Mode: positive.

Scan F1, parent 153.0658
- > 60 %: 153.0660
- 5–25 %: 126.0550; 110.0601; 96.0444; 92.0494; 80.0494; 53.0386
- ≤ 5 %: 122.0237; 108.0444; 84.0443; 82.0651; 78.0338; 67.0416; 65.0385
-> N1-Methyl-2-pyridone-5-carboxamide, Cn1cc(C(N)=O)ccc1=O or a close isomer (C7H8N2O2, [M+H]+). (p = 0.97). RT = 19.2 min.
Peaks:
53.0386 C4H5+
65.0385 C5H5+ (C2H4N2O2 lost)
78.0338 C5H4N+ (C2H5NO2 lost)
80.0494 C5H6N+ (C2H3NO2 lost)
82.0651 C5H8N+ (C2HNO2 lost)
84.0443 C4H6NO+ (C3H3NO lost)
92.0494 C6H6N+ (CH3NO2 lost)
96.0444 C5H6NO+ (C2H3NO lost)
108.0444 C6H6NO+ (CH3NO lost)
110.0601 C6H8NO+ (HNCO lost)
122.0237 C6H4NO2+ (CH5N lost)
126.0550 C6H8NO2+ (HCN lost)
153.0660 C7H9N2O2+ precursor
Structure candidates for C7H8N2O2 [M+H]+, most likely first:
N1-Methyl-2-pyridone-5-carboxamide, Cn1cc(C(N)=O)ccc1=O, p=0.48
not listed, p=0.52

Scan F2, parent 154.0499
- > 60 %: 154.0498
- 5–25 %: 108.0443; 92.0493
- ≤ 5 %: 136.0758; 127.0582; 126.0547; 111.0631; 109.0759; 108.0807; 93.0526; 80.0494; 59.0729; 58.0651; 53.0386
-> C7H8NO3+; most likely C7H7NO3 as [M+H]+. No structure assigned. (p = 0.96). RT = 19.2 min.
Peaks:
53.0386 C4H5+
80.0494 C5H6N+ (C2H2O3 lost)
92.0493 C6H6N+ (CH2O3 lost)
108.0443 C6H6NO+ (CH2O2 lost)
126.0547 C6H8NO2+ (CO lost)
154.0498 C7H8NO3+ precursor

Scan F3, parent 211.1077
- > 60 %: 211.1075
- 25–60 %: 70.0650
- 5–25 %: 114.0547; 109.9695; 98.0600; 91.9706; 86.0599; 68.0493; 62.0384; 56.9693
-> C10H15N2O3+; most likely C10H14N2O3 as [M+H]+. No structure assigned. (p = 0.93). RT = 19.2 min.
Peaks:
68.0493 C4H6N+
70.0650 C4H8N+
86.0599 C4H8NO+
98.0600 C5H8NO+
114.0547 C5H8NO2+ (C5H7NO lost)
211.1075 C10H15N2O3+ precursor
Structure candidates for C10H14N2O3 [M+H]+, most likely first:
Cyclic-Pro-hyp, O=C1C2CC(O)CN2C(=O)C2CCCN12, p=0.51
not listed, p=0.49

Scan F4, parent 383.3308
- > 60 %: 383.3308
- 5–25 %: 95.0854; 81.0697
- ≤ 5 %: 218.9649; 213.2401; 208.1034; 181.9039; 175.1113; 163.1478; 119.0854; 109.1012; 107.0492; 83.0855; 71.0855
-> C27H43O+; most likely C27H42O as [M+H]+. No structure assigned. (p = 0.91). RT = 19.2 min.
Peaks:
71.0855 C5H11+
81.0697 C6H9+
83.0855 C6H11+
95.0854 C7H11+
107.0492 C7H7O+
109.1012 C8H13+
119.0854 C9H11+
163.1478 C12H19+
175.1113 C12H15O+
383.3308 C27H43O+ precursor
Structure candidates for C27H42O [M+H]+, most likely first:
3,5-cholestadien-7-one, CC(C)CCCC(C)C1CCC2C3C(=O)C=C4C=CCCC4(C)C3CCC12C, p=0.35
CC(C)CCCC(C)C1CCC2C3=C(CCC21C)C1(C)CCC(=O)CC1=CC3, p=0.14
CC(C)CCCC(C)C1CCC2C3C=CC4=CCCC(=O)C4(C)C3CCC12C, p=0.09
not listed, p=0.42

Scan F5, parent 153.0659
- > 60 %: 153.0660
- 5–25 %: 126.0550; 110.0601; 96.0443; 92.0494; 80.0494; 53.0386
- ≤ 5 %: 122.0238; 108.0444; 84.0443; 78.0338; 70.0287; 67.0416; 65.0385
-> N1-Methyl-2-pyridone-5-carboxamide, Cn1cc(C(N)=O)ccc1=O or a close isomer (C7H8N2O2, [M+H]+). (p = 0.97). RT = 19.2 min.
Peaks:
53.0386 C4H5+
65.0385 C5H5+ (C2H4N2O2 lost)
70.0287 C3H4NO+ (C4H5NO lost)
78.0338 C5H4N+ (C2H5NO2 lost)
80.0494 C5H6N+ (C2H3NO2 lost)
84.0443 C4H6NO+ (C3H3NO lost)
92.0494 C6H6N+ (CH3NO2 lost)
96.0443 C5H6NO+ (C2H3NO lost)
108.0444 C6H6NO+ (CH3NO lost)
110.0601 C6H8NO+ (HNCO lost)
122.0238 C6H4NO2+ (CH5N lost)
126.0550 C6H8NO2+ (HCN lost)
153.0660 C7H9N2O2+ precursor
Structure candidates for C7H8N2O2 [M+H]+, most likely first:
N1-Methyl-2-pyridone-5-carboxamide, Cn1cc(C(N)=O)ccc1=O, p=0.48
not listed, p=0.52

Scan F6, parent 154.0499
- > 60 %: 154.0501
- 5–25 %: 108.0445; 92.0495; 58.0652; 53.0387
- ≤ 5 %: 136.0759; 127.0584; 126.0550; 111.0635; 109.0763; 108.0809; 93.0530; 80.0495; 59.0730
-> C7H8NO3+; most likely C7H7NO3 as [M+H]+. No structure assigned. (p = 0.95). RT = 19.2 min.
Peaks:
53.0387 C4H5+
80.0495 C5H6N+ (C2H2O3 lost)
92.0495 C6H6N+ (CH2O3 lost)
108.0445 C6H6NO+ (CH2O2 lost)
126.0550 C6H8NO2+ (CO lost)
154.0501 C7H8NO3+ precursor

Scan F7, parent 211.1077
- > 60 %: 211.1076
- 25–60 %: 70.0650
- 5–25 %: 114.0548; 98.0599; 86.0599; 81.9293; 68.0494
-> C10H15N2O3+; most likely C10H14N2O3 as [M+H]+. No structure assigned. (p = 0.95). RT = 19.2 min.
Peaks:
68.0494 C4H6N+
70.0650 C4H8N+
86.0599 C4H8NO+
98.0599 C5H8NO+
114.0548 C5H8NO2+ (C5H7NO lost)
211.1076 C10H15N2O3+ precursor
Structure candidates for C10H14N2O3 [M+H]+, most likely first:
Cyclic-Pro-hyp, O=C1C2CC(O)CN2C(=O)C2CCCN12, p=0.52
not listed, p=0.48

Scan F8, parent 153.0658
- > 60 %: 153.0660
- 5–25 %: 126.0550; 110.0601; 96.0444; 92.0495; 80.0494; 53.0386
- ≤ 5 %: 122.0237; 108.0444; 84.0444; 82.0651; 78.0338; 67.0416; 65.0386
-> N1-Methyl-2-pyridone-5-carboxamide, Cn1cc(C(N)=O)ccc1=O or a close isomer (C7H8N2O2, [M+H]+). Likely class: Pyridines and derivatives. (p = 0.97). RT = 19.3 min.
Peaks:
53.0386 C4H5+
65.0386 C5H5+ (C2H4N2O2 lost)
78.0338 C5H4N+ (C2H5NO2 lost)
80.0494 C5H6N+ (C2H3NO2 lost)
82.0651 C5H8N+ (C2HNO2 lost)
84.0444 C4H6NO+ (C3H3NO lost)
92.0495 C6H6N+ (CH3NO2 lost)
96.0444 C5H6NO+ (C2H3NO lost)
108.0444 C6H6NO+ (CH3NO lost)
110.0601 C6H8NO+ (HNCO lost)
122.0237 C6H4NO2+ (CH5N lost)
126.0550 C6H8NO2+ (HCN lost)
153.0660 C7H9N2O2+ precursor
Structure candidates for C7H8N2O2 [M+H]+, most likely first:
N1-Methyl-2-pyridone-5-carboxamide, Cn1cc(C(N)=O)ccc1=O, p=0.48
not listed, p=0.52

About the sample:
Instrument: Orbitrap Fusion Lumos
Study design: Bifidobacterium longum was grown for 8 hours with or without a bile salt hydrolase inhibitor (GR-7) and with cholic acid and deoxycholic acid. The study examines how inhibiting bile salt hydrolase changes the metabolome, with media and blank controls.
Run details: run type: blank; method: C18 reverse phase, positive ESI, Orbitrap Fusion Lumos
Title: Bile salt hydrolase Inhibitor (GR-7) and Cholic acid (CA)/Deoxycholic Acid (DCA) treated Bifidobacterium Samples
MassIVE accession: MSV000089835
